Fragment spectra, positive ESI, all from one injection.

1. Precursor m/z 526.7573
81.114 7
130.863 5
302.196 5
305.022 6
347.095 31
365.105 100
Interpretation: No annotation. Retention 0.8 min.

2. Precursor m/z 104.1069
58.065 22 C3H8N+ dimethyliminium
59.073 6
60.080 100 C3H10N+ protonated trimethylamine
104.107 42 C5H14NO+ (precursor)
Interpretation: [M]+ of C5H14NO: Choline, C[N+](C)(C)CCO. Class: Organonitrogen compounds. (p = 0.93). Retention 0.8 min.
Structure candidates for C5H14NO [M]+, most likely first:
Choline, C[N+](C)(C)CCO: 0.93
other: 0.07

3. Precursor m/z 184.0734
56.049 2 C3H6N+
60.080 18 C3H10N+ protonated trimethylamine
71.073 18
86.096 100 C5H12N+ (loss of H3PO4)
98.984 28 H4O4P+ (loss of C5H11N)
104.107 6 C5H14NO+ choline
124.999 66 C2H6O4P+ (loss of C3H9N)
184.073 4 C5H15NO4P+ (precursor)
Interpretation: [M]+ of Phosphocholine (C5H15NO4P); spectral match. C[N+](C)(C)CCOP(=O)(O)O Regioisomers cannot be ruled out by MS2. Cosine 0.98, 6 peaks. Retention 0.8 min.

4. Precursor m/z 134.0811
70.065 100 C4H8N+ (loss of CH2O2 + H2O)
71.049 82 C4H7O+ (loss of CH5NO2)
74.023 26 C2H4NO2+ (loss of C3H8O)
88.039 8 C3H6NO2+ (loss of C2H6O)
88.075 3
Interpretation: Composition C5H12NO3+; not identified further. Class: Carboxylic acids and derivatives. (p = 1.00). Retention 0.8 min.

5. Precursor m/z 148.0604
56.049 27 C3H6N+ (loss of C2H4O4)
58.065 2
61.028 12 C2H5O2+ (loss of C3H5NO2)
68.049 55 C4H6N+ (loss of CH4O4)
69.033 47 C4H5O+ (loss of CH5NO3)
74.023 7 C2H4NO2+ (loss of C3H6O2)
84.044 100 C4H6NO+ (loss of CH2O2 + H2O)
85.047 9
86.048 31
86.060 22 C4H8NO+ (loss of CH2O3)
87.044 12 C4H7O2+ (loss of CH3NO2)
94.040 2
109.051 5
133.051 5
Interpretation: Composition C5H10NO4+; not identified further. (p = 0.99). Retention 0.8 min.

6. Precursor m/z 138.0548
53.038 6 C4H5+ (loss of C3H3NO2)
55.934 2
65.038 8 C5H5+ (loss of C2H3NO2)
67.054 6 C5H7+ (loss of C2HNO2)
78.034 2
79.041 2
92.049 4 C6H6N+ (loss of CH2O2)
93.057 6
94.065 91 C6H8N+ (loss of CO2)
96.044 18 C5H6NO+ (loss of C2H2O)
110.060 84 C6H8NO+ (loss of CO)
138.055 100 C7H8NO2+ (precursor)
Interpretation: Composition C7H8NO2+; not identified further. Class: Pyridines and derivatives. (p = 1.00). Retention 0.8 min.

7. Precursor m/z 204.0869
68.049 100 C4H6N+
69.033 8 C4H5O+
70.065 34 C4H8N+
74.023 9 C2H4NO2+
84.044 15 C4H6NO+
85.028 7 C4H5O2+
87.044 10 C4H7O2+
96.044 6 C5H6NO+
97.028 9 C5H5O2+
103.039 7 C4H7O3+
112.075 100 C6H10NO+ (loss of C2H4O4)
114.055 37 C5H8NO2+ (loss of C3H6O3)
140.071 12 C7H10NO2+ (loss of CH2O2 + H2O)
158.081 56 C7H12NO3+ (loss of CH2O2)
Interpretation: Composition C8H14NO5+; not identified further. (p = 1.00). Retention 0.8 min.

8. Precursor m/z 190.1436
57.033 14 C3H5O+
57.070 7 C4H9+
58.065 34 C3H8N+
59.073 20
60.080 100 C3H10N+
67.054 15 C5H7+
71.049 3
84.044 3
85.028 83 C4H5O2+
85.064 33 C5H9O+
131.034 3
144.138 19 C8H18NO+ (loss of CH2O2)
190.144 6 C9H20NO3+ (precursor)
Interpretation: C9H20NO3+; most likely C9H19NO3 as [M+H]+. No structure assigned. (p = 0.83). Retention 0.8 min.

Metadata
Source: Piper nigrum
This injection: method: Orbitrap ID-X, LC-MS/MS
Data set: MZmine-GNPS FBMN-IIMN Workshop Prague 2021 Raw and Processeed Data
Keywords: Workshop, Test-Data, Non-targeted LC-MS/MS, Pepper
